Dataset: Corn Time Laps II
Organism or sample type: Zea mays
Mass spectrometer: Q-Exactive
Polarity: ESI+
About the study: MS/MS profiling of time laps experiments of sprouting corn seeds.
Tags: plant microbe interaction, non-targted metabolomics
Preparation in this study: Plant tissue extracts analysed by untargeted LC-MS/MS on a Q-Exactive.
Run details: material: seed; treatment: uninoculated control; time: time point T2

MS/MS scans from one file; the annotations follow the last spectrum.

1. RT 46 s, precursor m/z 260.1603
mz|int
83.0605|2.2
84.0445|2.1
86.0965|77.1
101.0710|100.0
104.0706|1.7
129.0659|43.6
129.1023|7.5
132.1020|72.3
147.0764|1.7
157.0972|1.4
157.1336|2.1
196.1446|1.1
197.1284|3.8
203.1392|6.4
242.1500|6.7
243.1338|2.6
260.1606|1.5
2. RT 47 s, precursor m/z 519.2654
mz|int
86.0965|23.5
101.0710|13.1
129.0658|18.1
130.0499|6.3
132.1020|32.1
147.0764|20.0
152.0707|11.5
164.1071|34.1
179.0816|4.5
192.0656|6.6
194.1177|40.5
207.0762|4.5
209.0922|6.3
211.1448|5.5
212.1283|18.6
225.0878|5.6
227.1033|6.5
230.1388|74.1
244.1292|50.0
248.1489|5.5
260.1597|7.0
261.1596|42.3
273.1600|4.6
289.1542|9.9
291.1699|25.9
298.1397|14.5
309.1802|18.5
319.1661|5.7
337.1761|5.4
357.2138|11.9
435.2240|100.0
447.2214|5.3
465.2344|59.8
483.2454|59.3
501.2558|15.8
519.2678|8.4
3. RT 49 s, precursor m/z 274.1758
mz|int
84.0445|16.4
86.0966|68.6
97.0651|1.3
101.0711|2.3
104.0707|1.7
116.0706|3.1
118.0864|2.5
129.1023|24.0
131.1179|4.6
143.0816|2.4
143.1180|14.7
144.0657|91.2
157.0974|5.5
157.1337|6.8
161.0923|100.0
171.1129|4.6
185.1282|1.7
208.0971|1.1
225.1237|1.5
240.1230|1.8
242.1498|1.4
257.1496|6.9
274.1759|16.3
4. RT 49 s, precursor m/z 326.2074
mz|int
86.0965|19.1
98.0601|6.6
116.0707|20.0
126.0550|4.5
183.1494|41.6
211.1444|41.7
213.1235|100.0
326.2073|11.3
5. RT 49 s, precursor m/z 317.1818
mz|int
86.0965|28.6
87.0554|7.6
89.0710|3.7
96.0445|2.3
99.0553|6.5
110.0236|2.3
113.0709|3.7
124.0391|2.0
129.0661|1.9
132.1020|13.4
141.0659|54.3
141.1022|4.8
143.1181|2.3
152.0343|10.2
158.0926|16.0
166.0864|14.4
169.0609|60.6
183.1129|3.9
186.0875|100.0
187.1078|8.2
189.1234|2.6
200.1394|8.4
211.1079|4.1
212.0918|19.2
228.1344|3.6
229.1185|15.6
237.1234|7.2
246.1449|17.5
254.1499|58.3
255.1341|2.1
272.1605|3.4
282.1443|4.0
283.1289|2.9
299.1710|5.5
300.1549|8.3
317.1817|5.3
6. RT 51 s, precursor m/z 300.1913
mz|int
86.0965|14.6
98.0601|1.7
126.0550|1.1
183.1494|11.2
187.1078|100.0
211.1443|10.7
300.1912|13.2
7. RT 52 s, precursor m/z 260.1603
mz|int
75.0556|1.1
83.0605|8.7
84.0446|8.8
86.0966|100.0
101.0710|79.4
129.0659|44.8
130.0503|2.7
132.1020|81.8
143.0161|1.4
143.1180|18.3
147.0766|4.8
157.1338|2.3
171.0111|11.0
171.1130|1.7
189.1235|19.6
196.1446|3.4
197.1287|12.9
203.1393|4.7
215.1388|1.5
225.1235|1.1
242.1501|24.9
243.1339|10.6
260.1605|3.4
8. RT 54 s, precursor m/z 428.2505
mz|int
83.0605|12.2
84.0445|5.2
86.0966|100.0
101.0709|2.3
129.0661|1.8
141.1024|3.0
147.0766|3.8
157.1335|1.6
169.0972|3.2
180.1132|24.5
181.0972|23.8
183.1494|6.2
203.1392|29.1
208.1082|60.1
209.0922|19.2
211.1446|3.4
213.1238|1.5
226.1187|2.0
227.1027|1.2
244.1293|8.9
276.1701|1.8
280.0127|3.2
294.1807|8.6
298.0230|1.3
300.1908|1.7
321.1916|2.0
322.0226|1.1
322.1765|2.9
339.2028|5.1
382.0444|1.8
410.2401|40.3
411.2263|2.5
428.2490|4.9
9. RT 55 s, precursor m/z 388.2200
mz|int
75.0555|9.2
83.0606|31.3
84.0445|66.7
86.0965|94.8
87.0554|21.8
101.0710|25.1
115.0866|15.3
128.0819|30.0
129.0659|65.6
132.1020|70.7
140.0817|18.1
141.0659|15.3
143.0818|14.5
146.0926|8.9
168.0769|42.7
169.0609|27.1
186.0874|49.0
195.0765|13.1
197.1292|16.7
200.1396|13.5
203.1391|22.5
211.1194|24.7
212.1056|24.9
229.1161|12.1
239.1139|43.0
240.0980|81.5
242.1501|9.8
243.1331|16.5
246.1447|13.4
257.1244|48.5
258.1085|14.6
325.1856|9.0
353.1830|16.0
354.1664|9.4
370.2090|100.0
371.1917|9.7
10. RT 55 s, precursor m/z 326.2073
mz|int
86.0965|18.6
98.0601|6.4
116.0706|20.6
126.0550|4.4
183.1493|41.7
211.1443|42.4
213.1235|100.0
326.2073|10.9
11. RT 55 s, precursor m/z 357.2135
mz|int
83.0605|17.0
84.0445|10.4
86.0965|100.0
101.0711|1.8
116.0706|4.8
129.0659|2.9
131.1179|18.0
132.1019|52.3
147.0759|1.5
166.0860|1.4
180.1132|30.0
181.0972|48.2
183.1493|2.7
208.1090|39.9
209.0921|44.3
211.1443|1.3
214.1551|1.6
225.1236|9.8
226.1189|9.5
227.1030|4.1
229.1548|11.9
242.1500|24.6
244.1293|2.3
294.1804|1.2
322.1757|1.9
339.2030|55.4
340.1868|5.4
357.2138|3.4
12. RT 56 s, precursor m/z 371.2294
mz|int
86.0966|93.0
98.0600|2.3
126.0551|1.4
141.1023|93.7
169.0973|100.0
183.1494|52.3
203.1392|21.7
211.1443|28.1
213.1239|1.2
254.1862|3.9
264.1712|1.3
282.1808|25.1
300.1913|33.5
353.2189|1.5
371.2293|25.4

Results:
1 (260.1603): Ion formula C11H22N3O4+; adduct and structure open. Likely class: Carboxylic acids and derivatives.
Peak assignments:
86.0965: C5H12N+ (loss of C6H10N2O4)
101.0710: C4H9N2O+ (loss of C7H13NO3)
129.0659: C5H9N2O2+ (loss of C6H13NO2)
129.1023: C6H13N2O+ (loss of C5H9NO3)
132.1020: C6H14NO2+ (loss of C5H8N2O2)
203.1392: C9H19N2O3+ (loss of C2H3NO)
242.1500: C11H20N3O3+ (loss of H2O)
260.1606: C11H22N3O4+ (precursor)
2 (519.2654): Ion C22H39N4O10+, likely [M+H]+ of C22H38N4O10; structure open. Likely class: Carboxylic acids and derivatives.
Peak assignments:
86.0965: C5H12N+
101.0710: C4H9N2O+
129.0658: C5H9N2O2+
130.0499: C5H8NO3+
132.1020: C6H14NO2+
147.0764: C5H11N2O3+
152.0707: C8H10NO2+
164.1071: C10H14NO+
179.0816: C9H11N2O2+
192.0656: C10H10NO3+
194.1177: C11H16NO2+
207.0762: C10H11N2O3+
209.0922: C10H13N2O3+
211.1448: C11H19N2O2+
212.1283: C11H18NO3+
225.0878: C10H13N2O4+
227.1033: C10H15N2O4+
230.1388: C11H20NO4+
244.1292: C10H18N3O4+
248.1489: C11H22NO5+
260.1597: C11H22N3O4+
261.1596: C15H21N2O2+
273.1600: C16H21N2O2+
291.1699: C16H23N2O3+
298.1397: C13H20N3O5+
309.1802: C16H25N2O4+
337.1761: C17H25N2O5+ (loss of C5H14N2O5)
357.2138: C16H29N4O5+ (loss of C6H10O5)
465.2344: C22H33N4O7+ (loss of 3 H2O)
483.2454: C22H35N4O8+ (loss of 2 H2O)
501.2558: C22H37N4O9+ (loss of H2O)
519.2678: C22H39N4O10+ (precursor)
3 (274.1758): Ion formula C12H24N3O4+; adduct and structure open. Likely class: Carboxylic acids and derivatives.
Peak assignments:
84.0445: C4H6NO+ (loss of C8H18N2O3)
86.0966: C5H12N+ (loss of C7H12N2O4)
129.1023: C6H13N2O+ (loss of C6H11NO3)
131.1179: C6H15N2O+ (loss of C6H9NO3)
143.1180: C7H15N2O+ (loss of C5H9NO3)
144.0657: C6H10NO3+ (loss of C6H14N2O)
157.0974: C7H13N2O2+ (loss of C5H11NO2)
157.1337: C8H17N2O+ (loss of C4H7NO3)
161.0923: C6H13N2O3+ (loss of C6H11NO)
171.1129: C8H15N2O2+ (loss of C4H9NO2)
257.1496: C12H21N2O4+ (loss of NH3)
274.1759: C12H24N3O4+ (precursor)
4 (326.2074): Ion formula C16H28N3O4+; adduct and structure open. Likely class: Polypeptides.
Peak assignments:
86.0965: C5H12N+
98.0601: C5H8NO+
116.0707: C5H10NO2+
126.0550: C6H8NO2+
183.1494: C10H19N2O+ (loss of C6H9NO3)
211.1444: C11H19N2O2+ (loss of C5H9NO2)
213.1235: C10H17N2O3+ (loss of C6H11NO)
326.2073: C16H28N3O4+ (precursor)
5 (317.1818): Ion C13H25N4O5+, likely [M+H]+ of C13H24N4O5; structure open. Likely class: Polypeptides.
Ranked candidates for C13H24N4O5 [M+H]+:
Ala-Asn-Leu, CC(C)CC(NC(=O)C(CC(N)=O)NC(=O)C(C)N)C(=O)O: 0.14
Ala-Asn-Ile, CCC(C)C(NC(=O)C(CC(N)=O)NC(=O)C(C)N)C(=O)O: 0.07
something else: 0.79
Peak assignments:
86.0965: C5H12N+
87.0554: C3H7N2O+
99.0553: C4H7N2O+
132.1020: C6H14NO2+ (loss of C7H11N3O3)
141.0659: C6H9N2O2+ (loss of C7H16N2O3)
141.1022: C7H13N2O+ (loss of C6H12N2O4)
152.0343: C7H6NO3+ (loss of C6H19N3O2)
158.0926: C6H12N3O2+ (loss of C7H13NO3)
166.0864: C9H12NO2+ (loss of C4H13N3O3)
169.0609: C7H9N2O3+ (loss of C6H16N2O2)
186.0875: C7H12N3O3+ (loss of C6H13NO2)
187.1078: C8H15N2O3+ (loss of C5H10N2O2)
200.1394: C9H18N3O2+ (loss of C4H7NO3)
211.1079: C10H15N2O3+ (loss of C3H10N2O2)
212.0918: C10H14NO4+ (loss of C3H11N3O)
229.1185: C10H17N2O4+ (loss of C3H8N2O)
237.1234: C12H17N2O3+ (loss of CH8N2O2)
246.1449: C10H20N3O4+ (loss of C3H5NO)
254.1499: C12H20N3O3+ (loss of CH5NO2)
299.1710: C13H23N4O4+ (loss of H2O)
300.1549: C13H22N3O5+ (loss of NH3)
317.1817: C13H25N4O5+ (precursor)
6 (300.1913): Ion C14H26N3O4+, likely [M+H]+ of C14H25N3O4; structure open.
Peak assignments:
86.0965: C5H12N+
183.1494: C10H19N2O+ (loss of C4H7NO3)
187.1078: C8H15N2O3+ (loss of C6H11NO)
211.1443: C11H19N2O2+ (loss of C3H7NO2)
300.1912: C14H26N3O4+ (precursor)
7 (260.1603): Ion formula C11H22N3O4+; adduct and structure open. Likely class: Polypeptides. May be an in-source fragment.
Peak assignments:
83.0605: C4H7N2+ (loss of C7H15NO4)
84.0446: C4H6NO+ (loss of C7H16N2O3)
86.0966: C5H12N+ (loss of C6H10N2O4)
101.0710: C4H9N2O+ (loss of C7H13NO3)
129.0659: C5H9N2O2+ (loss of C6H13NO2)
132.1020: C6H14NO2+ (loss of C5H8N2O2)
143.1180: C7H15N2O+ (loss of C4H7NO3)
147.0766: C5H11N2O3+ (loss of C6H11NO)
189.1235: C8H17N2O3+ (loss of C3H5NO)
197.1287: C10H17N2O2+ (loss of CH5NO2)
203.1393: C9H19N2O3+ (loss of C2H3NO)
242.1501: C11H20N3O3+ (loss of H2O)
243.1339: C11H19N2O4+ (loss of NH3)
260.1605: C11H22N3O4+ (precursor)
8 (428.2505): Ion C19H34N5O6+, likely [M+H]+ of C19H33N5O6; structure open.
Peak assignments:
83.0605: C4H7N2+
84.0445: C4H6NO+
86.0966: C5H12N+
180.1132: C9H14N3O+
181.0972: C9H13N2O2+
183.1494: C10H19N2O+
203.1392: C9H19N2O3+
208.1082: C10H14N3O2+
209.0922: C10H13N2O3+
244.1293: C10H18N3O4+ (loss of C9H16N2O2)
294.1807: C15H24N3O3+ (loss of C4H10N2O3)
339.2028: C16H27N4O4+ (loss of C3H7NO2)
410.2401: C19H32N5O5+ (loss of H2O)
428.2490: C19H34N5O6+ (precursor)
9 (388.2200): Ion C16H30N5O6+, likely [M+H]+ of C16H29N5O6; structure open.
Ranked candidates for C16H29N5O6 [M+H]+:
Gln-Gln-Leu, CC(C)CC(NC(=O)C(CCC(N)=O)NC(=O)C(N)CCC(N)=O)C(=O)O: 0.08
Gln-Gln-Ile, CCC(C)C(NC(=O)C(CCC(N)=O)NC(=O)C(N)CCC(N)=O)C(=O)O: 0.04
something else: 0.88
Peak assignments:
75.0555: C2H7N2O+
83.0606: C4H7N2+
84.0445: C4H6NO+
86.0965: C5H12N+
87.0554: C3H7N2O+
101.0710: C4H9N2O+
115.0866: C5H11N2O+
128.0819: C5H10N3O+
129.0659: C5H9N2O2+
132.1020: C6H14NO2+
140.0817: C6H10N3O+
141.0659: C6H9N2O2+
143.0818: C6H11N2O2+
146.0926: C5H12N3O2+
168.0769: C7H10N3O2+
169.0609: C7H9N2O3+
186.0874: C7H12N3O3+
195.0765: C9H11N2O3+ (loss of C7H19N3O3)
197.1292: C10H17N2O2+ (loss of C6H13N3O4)
200.1396: C9H18N3O2+ (loss of C7H12N2O4)
203.1391: C9H19N2O3+ (loss of C7H11N3O3)
211.1194: C9H15N4O2+ (loss of C7H15NO4)
212.1056: C12H12N4+•
229.1161: C8H15N5O3+•
239.1139: C10H15N4O3+ (loss of C6H15NO3)
240.0980: C10H14N3O4+ (loss of C6H16N2O2)
242.1501: C11H20N3O3+ (loss of C5H10N2O3)
243.1331: C11H19N2O4+ (loss of C5H11N3O2)
246.1447: C10H20N3O4+ (loss of C6H10N2O2)
257.1244: C10H17N4O4+ (loss of C6H13NO2)
258.1085: C10H16N3O5+ (loss of C6H14N2O)
325.1856: C15H25N4O4+ (loss of CH5NO2)
353.1830: C16H25N4O5+ (loss of H2O + NH3)
370.2090: C16H28N5O5+ (loss of H2O)
371.1917: C16H27N4O6+ (loss of NH3)
10 (326.2073): Ion formula C16H28N3O4+; adduct and structure open. Likely class: Polypeptides.
Peak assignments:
86.0965: C5H12N+
98.0601: C5H8NO+
116.0706: C5H10NO2+
126.0550: C6H8NO2+
183.1493: C10H19N2O+ (loss of C6H9NO3)
211.1443: C11H19N2O2+ (loss of C5H9NO2)
213.1235: C10H17N2O3+ (loss of C6H11NO)
326.2073: C16H28N3O4+ (precursor)
11 (357.2135): Ion C16H29N4O5+, likely [M+H]+ of C16H28N4O5; structure open.
Ranked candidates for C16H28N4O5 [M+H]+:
Gln-Pro-Leu, CC(C)CC(NC(=O)C1CCCN1C(=O)C(N)CCC(N)=O)C(=O)O: 0.27
Gln-Pro-Ile, CCC(C)C(NC(=O)C1CCCN1C(=O)C(N)CCC(N)=O)C(=O)O: 0.15
something else: 0.58
Peak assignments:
83.0605: C4H7N2+
84.0445: C4H6NO+
86.0965: C5H12N+
116.0706: C5H10NO2+
131.1179: C6H15N2O+
132.1019: C6H14NO2+
180.1132: C9H14N3O+ (loss of C7H15NO4)
181.0972: C9H13N2O2+ (loss of C7H16N2O3)
208.1090: C10H14N3O2+ (loss of C6H15NO3)
209.0921: C10H13N2O3+ (loss of C6H16N2O2)
225.1236: C11H17N2O3+ (loss of C5H12N2O2)
226.1189: C10H16N3O3+ (loss of C6H13NO2)
227.1030: C10H15N2O4+ (loss of C6H14N2O)
229.1548: C11H21N2O3+ (loss of C5H8N2O2)
242.1500: C11H20N3O3+ (loss of C5H9NO2)
339.2030: C16H27N4O4+ (loss of H2O)
340.1868: C16H26N3O5+ (loss of NH3)
357.2138: C16H29N4O5+ (precursor)
12 (371.2294): Ion C17H31N4O5+, likely [M+H]+ of C17H30N4O5; structure open. Likely class: Polypeptides.
Ranked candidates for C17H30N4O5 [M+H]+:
CC(C)CC(NC(=O)C1CCCN1C(=O)C(C)N)C(=O)NC(C)C(=O)O (in silico): 0.16
something else: 0.84
Peak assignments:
86.0966: C5H12N+
141.1023: C7H13N2O+
169.0973: C8H13N2O2+
183.1494: C10H19N2O+ (loss of C7H12N2O4)
203.1392: C9H19N2O3+ (loss of C8H12N2O2)
211.1443: C11H19N2O2+ (loss of C6H12N2O3)
282.1808: C14H24N3O3+ (loss of C3H7NO2)
300.1913: C14H26N3O4+ (loss of C3H5NO)
371.2293: C17H31N4O5+ (precursor)
